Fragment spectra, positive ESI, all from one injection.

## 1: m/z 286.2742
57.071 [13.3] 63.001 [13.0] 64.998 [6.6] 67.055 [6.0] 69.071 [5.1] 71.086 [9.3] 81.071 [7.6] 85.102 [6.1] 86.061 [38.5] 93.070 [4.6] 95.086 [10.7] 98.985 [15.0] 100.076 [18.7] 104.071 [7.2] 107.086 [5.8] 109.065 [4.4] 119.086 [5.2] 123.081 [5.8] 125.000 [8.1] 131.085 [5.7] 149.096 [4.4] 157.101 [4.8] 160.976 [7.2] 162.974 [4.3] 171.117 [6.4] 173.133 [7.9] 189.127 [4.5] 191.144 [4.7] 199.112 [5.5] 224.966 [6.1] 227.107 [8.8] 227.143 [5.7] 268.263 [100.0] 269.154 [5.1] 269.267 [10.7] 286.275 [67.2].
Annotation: Ion formula C17H36NO2+; adduct and structure open. Estimated probability 0.98. Retention 8.8 min.
Fragment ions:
m/z 286.275 C17H36NO2+ (precursor)
m/z 268.263 C17H34NO+ loss of H2O
m/z 119.086 C9H11+
m/z 109.065 C7H9O+
m/z 107.086 C8H11+
m/z 104.071 C4H10NO2+
m/z 100.076 C5H10NO+
m/z 95.086 C7H11+
m/z 93.070 C7H9+
m/z 86.061 C4H8NO+
m/z 85.102 C6H13+
m/z 81.071 C6H9+
m/z 71.086 C5H11+
m/z 69.071 C5H9+
m/z 67.055 C5H7+
m/z 57.071 C4H9+
Structure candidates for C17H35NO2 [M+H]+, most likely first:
0.05 3-dehydro-15-methylhexadecasphinganine, CC(C)CCCCCCCCCCCC(=O)C(N)CO
0.04 5-hydroxy-N-methylhexadecanamide, CCCCCCCCCCCC(O)CCCC(=O)NC
0.03 9-hydroxyheptadecanamide, CCCCCCCCC(O)CCCCCCCC(N)=O
0.88 not listed

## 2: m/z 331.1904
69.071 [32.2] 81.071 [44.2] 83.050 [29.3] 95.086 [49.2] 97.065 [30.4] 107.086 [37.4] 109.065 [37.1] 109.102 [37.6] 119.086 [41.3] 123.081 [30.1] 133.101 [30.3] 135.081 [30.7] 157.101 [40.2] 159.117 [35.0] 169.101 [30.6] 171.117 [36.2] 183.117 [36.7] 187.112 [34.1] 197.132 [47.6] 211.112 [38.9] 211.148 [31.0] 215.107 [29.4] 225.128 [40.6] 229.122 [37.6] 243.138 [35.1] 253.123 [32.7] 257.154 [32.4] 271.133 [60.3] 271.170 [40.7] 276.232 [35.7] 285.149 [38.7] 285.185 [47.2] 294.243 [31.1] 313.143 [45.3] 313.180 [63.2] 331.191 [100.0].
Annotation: Ion formula C20H27O4+; adduct and structure open. Estimated probability 0.98. Retention 8.9 min.
Fragment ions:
m/z 331.191 C20H27O4+ (precursor)
m/z 313.180 C20H25O3+ loss of H2O
m/z 285.185 C19H25O2+ loss of CH2O2
m/z 285.149 C18H21O3+ loss of C2H6O
m/z 271.170 C18H23O2+ loss of C2H4O2
m/z 271.133 C17H19O3+ loss of C3H8O
m/z 257.154 C17H21O2+ loss of C3H6O2
m/z 253.123 C17H17O2+ loss of C3H10O2
m/z 243.138 C16H19O2+ loss of C4H8O2
m/z 225.128 C16H17O+
m/z 215.107 C14H15O2+
m/z 211.112 C15H15O+
m/z 197.132 C15H17+
m/z 187.112 C13H15O+
m/z 183.117 C14H15+
m/z 171.117 C13H15+
m/z 169.101 C13H13+
m/z 159.117 C12H15+
m/z 157.101 C12H13+
m/z 135.081 C9H11O+
m/z 119.086 C9H11+
m/z 109.102 C8H13+
m/z 109.065 C7H9O+
m/z 107.086 C8H11+
m/z 97.065 C6H9O+
m/z 95.086 C7H11+
m/z 83.050 C5H7O+
m/z 81.071 C6H9+
m/z 69.071 C5H9+

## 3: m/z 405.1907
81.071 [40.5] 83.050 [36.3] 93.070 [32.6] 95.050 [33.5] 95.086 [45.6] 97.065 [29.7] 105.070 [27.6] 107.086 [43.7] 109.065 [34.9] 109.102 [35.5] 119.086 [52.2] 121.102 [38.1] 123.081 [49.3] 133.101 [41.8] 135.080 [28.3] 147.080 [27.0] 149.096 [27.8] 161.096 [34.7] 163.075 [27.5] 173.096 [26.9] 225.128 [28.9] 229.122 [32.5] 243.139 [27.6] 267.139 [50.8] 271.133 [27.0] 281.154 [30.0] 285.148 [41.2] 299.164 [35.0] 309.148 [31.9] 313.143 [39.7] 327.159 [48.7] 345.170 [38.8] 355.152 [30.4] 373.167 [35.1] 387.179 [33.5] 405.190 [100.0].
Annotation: Ion C22H29O7+, likely [M+H]+ of C22H28O7; structure open. Estimated probability 0.83. Retention 8.9 min.
Fragment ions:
m/z 405.190 C22H29O7+ (precursor)
m/z 373.167 C21H25O6+ loss of CH4O
m/z 345.170 C20H25O5+ loss of C2H4O2
m/z 327.159 C20H23O4+ loss of C2H6O3
m/z 313.143 C19H21O4+ loss of C3H8O3
m/z 285.148 C18H21O3+
m/z 281.154 C19H21O2+
m/z 271.133 C17H19O3+
m/z 267.139 C18H19O2+
m/z 243.139 C16H19O2+
m/z 225.128 C16H17O+
m/z 173.096 C12H13O+
m/z 163.075 C10H11O2+
m/z 161.096 C11H13O+
m/z 149.096 C10H13O+
m/z 147.080 C10H11O+
m/z 135.080 C9H11O+
m/z 119.086 C9H11+
m/z 109.102 C8H13+
m/z 109.065 C7H9O+
m/z 107.086 C8H11+
m/z 105.070 C8H9+
m/z 97.065 C6H9O+
m/z 95.086 C7H11+
m/z 95.050 C6H7O+
m/z 93.070 C7H9+
m/z 83.050 C5H7O+
m/z 81.071 C6H9+

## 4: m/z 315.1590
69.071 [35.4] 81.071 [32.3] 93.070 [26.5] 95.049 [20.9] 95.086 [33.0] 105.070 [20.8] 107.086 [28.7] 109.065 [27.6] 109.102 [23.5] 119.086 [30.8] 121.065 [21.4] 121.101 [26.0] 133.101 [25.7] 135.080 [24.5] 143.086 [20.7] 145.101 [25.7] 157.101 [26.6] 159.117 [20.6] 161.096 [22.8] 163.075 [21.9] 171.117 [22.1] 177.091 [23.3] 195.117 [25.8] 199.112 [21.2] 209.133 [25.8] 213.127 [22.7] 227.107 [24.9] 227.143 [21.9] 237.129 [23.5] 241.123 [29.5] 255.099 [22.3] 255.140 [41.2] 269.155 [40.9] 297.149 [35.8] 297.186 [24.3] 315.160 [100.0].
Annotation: Ion formula C19H23O4+; adduct and structure open. Estimated probability 1.00. Retention 8.9 min.
Fragment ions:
m/z 315.160 C19H23O4+ (precursor)
m/z 297.149 C19H21O3+ loss of H2O
m/z 269.155 C18H21O2+ loss of CH2O2
m/z 255.140 C17H19O2+ loss of C2H4O2
m/z 241.123 C16H17O2+ loss of C3H6O2
m/z 237.129 C17H17O+ loss of C2H6O3
m/z 227.107 C15H15O2+ loss of C4H8O2
m/z 209.133 C16H17+
m/z 199.112 C14H15O+
m/z 195.117 C15H15+
m/z 177.091 C11H13O2+
m/z 171.117 C13H15+
m/z 163.075 C10H11O2+
m/z 161.096 C11H13O+
m/z 159.117 C12H15+
m/z 157.101 C12H13+
m/z 145.101 C11H13+
m/z 143.086 C11H11+
m/z 135.080 C9H11O+
m/z 121.065 C8H9O+
m/z 119.086 C9H11+
m/z 109.102 C8H13+
m/z 109.065 C7H9O+
m/z 107.086 C8H11+
m/z 105.070 C8H9+
m/z 95.086 C7H11+
m/z 95.049 C6H7O+
m/z 93.070 C7H9+
m/z 81.071 C6H9+
m/z 69.071 C5H9+

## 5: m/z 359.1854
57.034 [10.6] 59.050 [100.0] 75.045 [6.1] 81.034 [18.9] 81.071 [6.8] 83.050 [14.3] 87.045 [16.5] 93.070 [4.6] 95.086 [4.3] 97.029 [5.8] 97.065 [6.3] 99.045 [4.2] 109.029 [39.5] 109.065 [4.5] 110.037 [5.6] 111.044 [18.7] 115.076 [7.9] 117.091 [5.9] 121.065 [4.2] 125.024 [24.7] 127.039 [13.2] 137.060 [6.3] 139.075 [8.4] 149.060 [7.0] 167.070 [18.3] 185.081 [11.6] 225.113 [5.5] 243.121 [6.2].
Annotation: Ion formula C21H27O5+; adduct and structure open. Estimated probability 1.00. Retention 8.9 min.
Fragment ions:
m/z 225.113 C12H17O4+
m/z 185.081 C9H13O4+
m/z 167.070 C9H11O3+
m/z 149.060 C9H9O2+
m/z 139.075 C8H11O2+
m/z 137.060 C8H9O2+
m/z 127.039 C6H7O3+
m/z 125.024 C6H5O3+
m/z 121.065 C8H9O+
m/z 117.091 C6H13O2+
m/z 115.076 C6H11O2+
m/z 111.044 C6H7O2+
m/z 109.065 C7H9O+
m/z 109.029 C6H5O2+
m/z 99.045 C5H7O2+
m/z 97.065 C6H9O+
m/z 97.029 C5H5O2+
m/z 95.086 C7H11+
m/z 93.070 C7H9+
m/z 87.045 C4H7O2+
m/z 83.050 C5H7O+
m/z 81.071 C6H9+
m/z 81.034 C5H5O+
m/z 75.045 C3H7O2+
m/z 59.050 C3H7O+
m/z 57.034 C3H5O+

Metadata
Source given for the study: environmental samples
Preparation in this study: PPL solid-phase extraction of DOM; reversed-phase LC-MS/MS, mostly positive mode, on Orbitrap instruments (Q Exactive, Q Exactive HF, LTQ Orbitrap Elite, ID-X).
Extract: PPL solid-phase extraction
Method: laboratory 12
Material: algae extract 15% in marine DOM
Title: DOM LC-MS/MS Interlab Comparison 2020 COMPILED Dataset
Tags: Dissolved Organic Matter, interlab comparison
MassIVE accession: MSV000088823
